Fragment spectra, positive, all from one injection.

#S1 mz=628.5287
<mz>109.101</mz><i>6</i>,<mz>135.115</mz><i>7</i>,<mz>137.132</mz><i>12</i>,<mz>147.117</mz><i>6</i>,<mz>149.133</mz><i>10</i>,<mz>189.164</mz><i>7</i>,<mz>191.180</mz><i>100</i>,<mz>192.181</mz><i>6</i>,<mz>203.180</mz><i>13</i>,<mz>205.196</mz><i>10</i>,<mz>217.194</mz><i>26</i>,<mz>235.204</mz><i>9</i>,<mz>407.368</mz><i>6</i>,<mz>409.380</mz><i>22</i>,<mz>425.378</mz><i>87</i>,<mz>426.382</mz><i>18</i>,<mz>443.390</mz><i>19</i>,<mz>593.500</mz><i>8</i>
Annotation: Likely formula C40H66O4 ([M+NH4]+, ion C40H70NO4+). Class: Prenol lipids. Observed at 1157 s.
Annotated peaks: 443.390: C30H51O2+ loss of C10H19NO2; 425.378: C30H49O+; 407.368: C30H47+; 235.204: C16H27O+; 217.194: C16H25+; 203.180: C15H23+; 191.180: C14H23+; 189.164: C14H21+; 137.132: C10H17+; 109.101: C8H13+

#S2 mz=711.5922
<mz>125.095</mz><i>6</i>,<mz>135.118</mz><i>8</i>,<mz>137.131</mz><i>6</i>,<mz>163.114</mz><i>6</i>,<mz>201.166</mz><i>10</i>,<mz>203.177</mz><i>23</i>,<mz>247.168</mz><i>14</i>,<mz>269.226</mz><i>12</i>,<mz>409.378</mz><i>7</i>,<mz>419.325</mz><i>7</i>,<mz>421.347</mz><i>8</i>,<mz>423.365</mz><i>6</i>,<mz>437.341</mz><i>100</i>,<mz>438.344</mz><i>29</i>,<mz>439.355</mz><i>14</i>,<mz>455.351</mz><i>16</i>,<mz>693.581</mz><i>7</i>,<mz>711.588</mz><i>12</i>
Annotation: The ion is C46H79O5+. Observed at 1176 s.
Annotated peaks: 711.588: C46H79O5+ precursor; 693.581: C46H77O4+ loss of H2O; 455.351: C30H47O3+; 439.355: C30H47O2+; 437.341: C30H45O2+; 421.347: C30H45O+; 269.226: C20H29+; 247.168: C16H23O2+; 137.131: C10H17+; 125.095: C8H13O+

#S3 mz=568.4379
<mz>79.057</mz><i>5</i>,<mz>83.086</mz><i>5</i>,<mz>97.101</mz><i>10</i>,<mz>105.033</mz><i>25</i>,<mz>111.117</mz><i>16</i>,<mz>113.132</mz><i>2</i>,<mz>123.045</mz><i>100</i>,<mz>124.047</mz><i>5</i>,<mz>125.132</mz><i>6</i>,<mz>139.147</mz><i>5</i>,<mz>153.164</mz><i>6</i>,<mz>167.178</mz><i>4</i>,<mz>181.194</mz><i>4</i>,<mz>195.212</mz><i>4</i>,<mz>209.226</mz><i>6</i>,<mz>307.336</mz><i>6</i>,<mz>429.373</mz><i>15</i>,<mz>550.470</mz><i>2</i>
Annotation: Likely formula C36H54O4 ([M+NH4]+, ion C36H58NO4+). Observed at 1180 s.
Annotated peaks: 429.373: C29H49O2+ loss of C7H9NO2; 307.336: C22H43+; 209.226: C15H29+; 195.212: C14H27+; 181.194: C13H25+; 153.164: C11H21+; 139.147: C10H19+; 125.132: C9H17+; 123.045: C7H7O2+; 111.117: C8H15+; 105.033: C7H5O+; 97.101: C7H13+; 83.086: C6H11+

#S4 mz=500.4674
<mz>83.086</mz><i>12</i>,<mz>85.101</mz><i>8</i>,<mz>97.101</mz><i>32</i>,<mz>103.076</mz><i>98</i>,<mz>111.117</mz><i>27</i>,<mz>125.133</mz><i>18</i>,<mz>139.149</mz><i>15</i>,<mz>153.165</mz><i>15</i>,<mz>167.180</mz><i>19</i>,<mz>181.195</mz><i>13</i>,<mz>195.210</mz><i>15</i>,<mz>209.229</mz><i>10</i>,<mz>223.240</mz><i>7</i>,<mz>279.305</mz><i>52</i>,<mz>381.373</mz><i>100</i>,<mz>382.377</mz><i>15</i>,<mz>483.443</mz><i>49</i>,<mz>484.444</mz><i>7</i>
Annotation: Likely formula C30H58O4 ([M+NH4]+, ion C30H62NO4+). Observed at 1148 s.
Annotated peaks: 483.443: C30H59O4+ loss of NH3; 381.373: C25H49O2+ loss of C5H13NO2; 279.305: C20H39+; 195.210: C14H27+; 181.195: C13H25+; 167.180: C12H23+; 153.165: C11H21+; 139.149: C10H19+; 125.133: C9H17+; 111.117: C8H15+; 103.076: C5H11O2+; 97.101: C7H13+; 85.101: C6H13+; 83.086: C6H11+

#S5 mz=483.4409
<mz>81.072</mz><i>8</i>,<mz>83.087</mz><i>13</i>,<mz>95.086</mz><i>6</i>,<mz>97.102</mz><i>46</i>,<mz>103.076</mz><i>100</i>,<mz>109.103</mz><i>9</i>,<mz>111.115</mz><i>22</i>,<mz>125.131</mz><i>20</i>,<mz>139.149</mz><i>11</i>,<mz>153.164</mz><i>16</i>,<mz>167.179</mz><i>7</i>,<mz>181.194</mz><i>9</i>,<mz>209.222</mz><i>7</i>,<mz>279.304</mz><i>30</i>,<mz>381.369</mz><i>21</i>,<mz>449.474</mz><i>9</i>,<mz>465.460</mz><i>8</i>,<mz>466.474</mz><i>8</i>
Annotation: The ion is C30H59O4+. Observed at 1150 s.
Annotated peaks: 279.304: C20H39+; 167.179: C12H23+; 153.164: C11H21+; 103.076: C5H11O2+; 97.102: C7H13+; 95.086: C7H11+

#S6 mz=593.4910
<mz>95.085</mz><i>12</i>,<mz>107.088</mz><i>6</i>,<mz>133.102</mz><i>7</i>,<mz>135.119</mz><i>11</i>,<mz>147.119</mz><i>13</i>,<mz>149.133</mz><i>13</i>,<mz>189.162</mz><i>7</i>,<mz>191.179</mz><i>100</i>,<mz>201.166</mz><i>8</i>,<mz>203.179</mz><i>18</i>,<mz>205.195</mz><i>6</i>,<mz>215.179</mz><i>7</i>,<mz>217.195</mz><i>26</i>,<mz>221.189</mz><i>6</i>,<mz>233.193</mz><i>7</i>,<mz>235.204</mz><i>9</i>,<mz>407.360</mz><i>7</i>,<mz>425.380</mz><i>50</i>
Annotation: Likely formula C40H64O3 ([M+H]+, ion C40H65O3+). Class: Prenol lipids. Observed at 1150 s.
Annotated peaks: 425.380: C30H49O+ loss of C10H16O2; 217.195: C16H25+; 215.179: C16H23+; 205.195: C15H25+; 203.179: C15H23+; 191.179: C14H23+; 95.085: C7H11+

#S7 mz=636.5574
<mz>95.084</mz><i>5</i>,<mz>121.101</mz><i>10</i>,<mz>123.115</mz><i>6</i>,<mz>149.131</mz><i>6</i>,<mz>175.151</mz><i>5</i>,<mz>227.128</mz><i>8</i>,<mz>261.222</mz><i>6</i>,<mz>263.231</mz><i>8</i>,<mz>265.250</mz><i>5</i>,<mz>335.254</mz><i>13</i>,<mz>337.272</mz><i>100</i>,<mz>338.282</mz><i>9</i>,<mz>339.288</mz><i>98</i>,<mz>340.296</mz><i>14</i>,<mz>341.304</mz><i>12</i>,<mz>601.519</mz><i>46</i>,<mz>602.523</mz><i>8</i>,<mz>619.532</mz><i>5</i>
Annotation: Fragments are those of a diacylglycerol. Mass fits DG 18:1_18:2, C39H70O5, as [M+NH4]+. Observed at 1191 s.
Annotated peaks: 619.532: C39H71O5+ loss of NH3; 601.519: C39H69O4+ loss of H2O + NH3; 341.304: C21H41O3+; 339.288: C21H39O3+; 337.272: C21H37O3+; 261.222: C18H29O+; 227.128: C12H19O4+

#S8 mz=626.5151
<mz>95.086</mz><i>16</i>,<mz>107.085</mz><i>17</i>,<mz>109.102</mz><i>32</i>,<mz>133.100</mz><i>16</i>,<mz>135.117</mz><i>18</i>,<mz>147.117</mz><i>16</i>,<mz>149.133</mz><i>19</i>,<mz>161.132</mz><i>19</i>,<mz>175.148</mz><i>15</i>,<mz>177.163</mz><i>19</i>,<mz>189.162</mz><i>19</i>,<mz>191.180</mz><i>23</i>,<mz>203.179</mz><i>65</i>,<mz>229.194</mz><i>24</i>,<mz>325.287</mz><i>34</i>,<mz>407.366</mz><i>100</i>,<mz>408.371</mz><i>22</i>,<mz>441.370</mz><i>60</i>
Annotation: Likely formula C40H64O4 ([M+NH4]+, ion C40H68NO4+). Observed at 1130 s.
Annotated peaks: 441.370: C30H49O2+ loss of C10H19NO2; 407.366: C30H47+; 229.194: C17H25+; 203.179: C15H23+; 191.180: C14H23+; 177.163: C13H21+; 109.102: C8H13+; 107.085: C8H11+; 95.086: C7H11+

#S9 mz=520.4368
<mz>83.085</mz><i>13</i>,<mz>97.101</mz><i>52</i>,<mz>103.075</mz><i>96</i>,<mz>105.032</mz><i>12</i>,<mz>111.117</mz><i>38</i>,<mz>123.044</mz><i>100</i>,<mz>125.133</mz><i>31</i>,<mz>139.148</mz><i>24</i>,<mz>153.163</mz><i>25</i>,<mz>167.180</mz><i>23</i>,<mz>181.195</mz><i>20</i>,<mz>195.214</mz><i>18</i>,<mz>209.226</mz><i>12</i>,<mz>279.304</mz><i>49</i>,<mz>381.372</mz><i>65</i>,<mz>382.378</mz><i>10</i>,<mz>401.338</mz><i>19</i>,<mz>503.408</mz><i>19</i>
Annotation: Likely formula C32H54O4 ([M+NH4]+, ion C32H58NO4+). Observed at 1129 s.
Annotated peaks: 503.408: C32H55O4+ loss of NH3; 381.372: C25H49O2+ loss of C7H9NO2; 279.304: C20H39+; 209.226: C15H29+; 181.195: C13H25+; 167.180: C12H23+; 153.163: C11H21+; 139.148: C10H19+; 125.133: C9H17+; 123.044: C7H7O2+; 111.117: C8H15+; 103.075: C5H11O2+; 97.101: C7H13+; 83.085: C6H11+

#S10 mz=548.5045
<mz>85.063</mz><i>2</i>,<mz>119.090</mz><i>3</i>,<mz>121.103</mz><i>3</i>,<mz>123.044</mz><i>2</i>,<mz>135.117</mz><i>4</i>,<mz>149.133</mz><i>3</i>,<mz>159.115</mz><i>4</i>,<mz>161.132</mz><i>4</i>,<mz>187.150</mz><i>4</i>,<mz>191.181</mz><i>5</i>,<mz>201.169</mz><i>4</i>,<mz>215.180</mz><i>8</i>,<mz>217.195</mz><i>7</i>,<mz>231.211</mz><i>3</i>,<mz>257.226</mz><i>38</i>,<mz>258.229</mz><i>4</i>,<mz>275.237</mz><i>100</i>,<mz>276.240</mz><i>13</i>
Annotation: Likely formula C35H62O3 ([M+NH4]+, ion C35H66NO3+). Observed at 1196 s.
Annotated peaks: 275.237: C19H31O+; 257.226: C19H29+; 217.195: C16H25+; 215.180: C16H23+

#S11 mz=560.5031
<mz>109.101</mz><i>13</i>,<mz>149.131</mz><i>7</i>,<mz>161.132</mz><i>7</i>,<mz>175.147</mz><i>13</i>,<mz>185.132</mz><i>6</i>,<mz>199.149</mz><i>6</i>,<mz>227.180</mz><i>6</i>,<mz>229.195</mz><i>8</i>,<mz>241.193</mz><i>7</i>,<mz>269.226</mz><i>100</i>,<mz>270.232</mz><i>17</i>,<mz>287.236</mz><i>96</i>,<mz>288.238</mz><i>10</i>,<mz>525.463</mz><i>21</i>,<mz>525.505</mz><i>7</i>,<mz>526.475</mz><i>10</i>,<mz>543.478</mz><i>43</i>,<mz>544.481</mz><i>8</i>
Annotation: Likely formula C36H62O3 ([M+NH4]+, ion C36H66NO3+). Observed at 1182 s.
Annotated peaks: 543.478: C36H63O3+ loss of NH3; 526.475: C36H62O2+•; 287.236: C20H31O+; 269.226: C20H29+; 229.195: C17H25+; 227.180: C17H23+; 185.132: C14H17+; 109.101: C8H13+

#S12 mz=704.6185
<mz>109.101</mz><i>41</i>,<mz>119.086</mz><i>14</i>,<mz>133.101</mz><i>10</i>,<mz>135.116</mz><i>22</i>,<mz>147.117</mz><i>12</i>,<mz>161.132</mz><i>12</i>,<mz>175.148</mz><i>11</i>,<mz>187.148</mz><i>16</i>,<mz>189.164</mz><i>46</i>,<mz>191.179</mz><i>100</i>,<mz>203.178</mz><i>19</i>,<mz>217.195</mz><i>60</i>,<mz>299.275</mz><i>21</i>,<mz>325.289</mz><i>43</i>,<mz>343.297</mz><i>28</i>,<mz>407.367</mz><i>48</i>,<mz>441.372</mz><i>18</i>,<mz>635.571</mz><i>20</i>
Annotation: Likely formula C44H78O5 ([M+NH4]+, ion C44H82NO5+). Observed at 1176 s.
Annotated peaks: 325.289: C24H37+; 217.195: C16H25+; 203.178: C15H23+; 191.179: C14H23+; 189.164: C14H21+; 187.148: C14H19+; 119.086: C9H11+; 109.101: C8H13+

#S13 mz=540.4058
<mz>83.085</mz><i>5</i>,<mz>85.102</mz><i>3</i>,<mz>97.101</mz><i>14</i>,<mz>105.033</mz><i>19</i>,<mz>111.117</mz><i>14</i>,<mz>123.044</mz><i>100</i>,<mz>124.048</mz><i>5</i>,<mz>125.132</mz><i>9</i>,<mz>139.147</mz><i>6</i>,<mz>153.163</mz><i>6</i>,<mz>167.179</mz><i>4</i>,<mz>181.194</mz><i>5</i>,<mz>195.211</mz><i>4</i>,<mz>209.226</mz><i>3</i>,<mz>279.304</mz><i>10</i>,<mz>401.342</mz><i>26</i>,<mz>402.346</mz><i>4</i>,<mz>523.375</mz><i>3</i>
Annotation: The ion is C34H54NO4+. Observed at 1115 s.
Annotated peaks: 401.342: C27H45O2+ loss of C7H9NO2; 279.304: C20H39+; 195.211: C14H27+; 181.194: C13H25+; 167.179: C12H23+; 153.163: C11H21+; 139.147: C10H19+; 125.132: C9H17+; 123.044: C7H7O2+; 111.117: C8H15+; 105.033: C7H5O+; 97.101: C7H13+; 83.085: C6H11+

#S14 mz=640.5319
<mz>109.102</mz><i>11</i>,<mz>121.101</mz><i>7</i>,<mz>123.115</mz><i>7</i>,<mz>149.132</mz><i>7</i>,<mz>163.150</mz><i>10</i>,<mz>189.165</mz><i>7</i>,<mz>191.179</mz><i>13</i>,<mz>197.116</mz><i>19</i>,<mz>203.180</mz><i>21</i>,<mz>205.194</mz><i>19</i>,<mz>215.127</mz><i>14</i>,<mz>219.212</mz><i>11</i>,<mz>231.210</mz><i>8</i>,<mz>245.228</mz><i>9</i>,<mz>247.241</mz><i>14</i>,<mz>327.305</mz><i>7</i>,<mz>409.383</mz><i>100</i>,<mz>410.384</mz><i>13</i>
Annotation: Likely formula C41H66O4 ([M+NH4]+, ion C41H70NO4+). Class: Prenol lipids. Observed at 1115 s.
Annotated peaks: 409.383: C30H49+; 327.305: C24H39+; 245.228: C18H29+; 231.210: C17H27+; 215.127: C11H19O4+; 205.194: C15H25+; 203.180: C15H23+; 191.179: C14H23+; 189.165: C14H21+; 109.102: C8H13+

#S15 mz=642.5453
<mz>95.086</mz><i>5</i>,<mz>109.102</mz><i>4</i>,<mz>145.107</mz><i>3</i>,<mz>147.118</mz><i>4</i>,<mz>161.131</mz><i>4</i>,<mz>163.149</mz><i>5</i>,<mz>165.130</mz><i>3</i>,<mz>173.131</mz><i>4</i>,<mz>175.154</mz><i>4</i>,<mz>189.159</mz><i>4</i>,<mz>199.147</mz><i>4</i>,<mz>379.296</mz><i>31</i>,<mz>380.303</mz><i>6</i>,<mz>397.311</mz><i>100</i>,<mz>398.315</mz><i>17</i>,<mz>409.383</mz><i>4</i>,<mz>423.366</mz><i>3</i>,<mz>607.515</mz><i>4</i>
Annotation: The ion is C41H72NO4+. Observed at 1153 s.
Annotated peaks: 409.383: C30H49+; 397.311: C27H41O2+; 109.102: C8H13+; 95.086: C7H11+
Chance of each structure for C41H68O4 [M+NH4]+: CCCCCCCCCCCCCC(=O)OC1CCC2(C)C(=CCC3C2CCC2(C)C3CC3OC4(CCC(C)CO4)C(C)C32)C1: 0.13; something else: 0.87

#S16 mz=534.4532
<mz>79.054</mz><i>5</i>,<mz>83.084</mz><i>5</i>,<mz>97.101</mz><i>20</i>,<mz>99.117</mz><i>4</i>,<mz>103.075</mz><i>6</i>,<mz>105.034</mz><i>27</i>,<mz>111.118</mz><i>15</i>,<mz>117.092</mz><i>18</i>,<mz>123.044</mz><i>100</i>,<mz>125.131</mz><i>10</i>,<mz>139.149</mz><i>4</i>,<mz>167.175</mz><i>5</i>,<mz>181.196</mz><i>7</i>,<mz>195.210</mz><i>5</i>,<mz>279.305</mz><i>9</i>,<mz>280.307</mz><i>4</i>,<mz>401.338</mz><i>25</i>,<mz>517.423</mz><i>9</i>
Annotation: The ion is C33H60NO4+. Observed at 1160 s.
Annotated peaks: 517.423: C33H57O4+ loss of NH3; 279.305: C20H39+; 195.210: C14H27+; 123.044: C7H7O2+; 117.092: C6H13O2+; 105.034: C7H5O+; 103.075: C5H11O2+; 97.101: C7H13+; 79.054: C6H7+
Chance of each structure for C33H56O4 [M+NH4]+: [18-(2-ethylhexoxy)-18-oxooctadecan-7-yl] benzoate, CCCCCCC(CCCCCCCCCCC(=O)OCC(CC)CCCC)OC(=O)c1ccccc1: 0.13; (18-octoxy-18-oxooctadecyl) benzoate, CCCCCCCCOC(=O)CCCCCCCCCCCCCCCCCOC(=O)c1ccccc1: 0.10; (18-octan-3-yloxy-18-oxooctadecyl) benzoate, CCCCCC(CC)OC(=O)CCCCCCCCCCCCCCCCCOC(=O)c1ccccc1: 0.05; something else: 0.72

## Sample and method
Source given for the study: eudicotyledons
Mass spectrometer: Maxis II q-TOF
Preparation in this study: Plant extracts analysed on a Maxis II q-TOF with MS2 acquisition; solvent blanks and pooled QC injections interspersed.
Project: Various plant parts
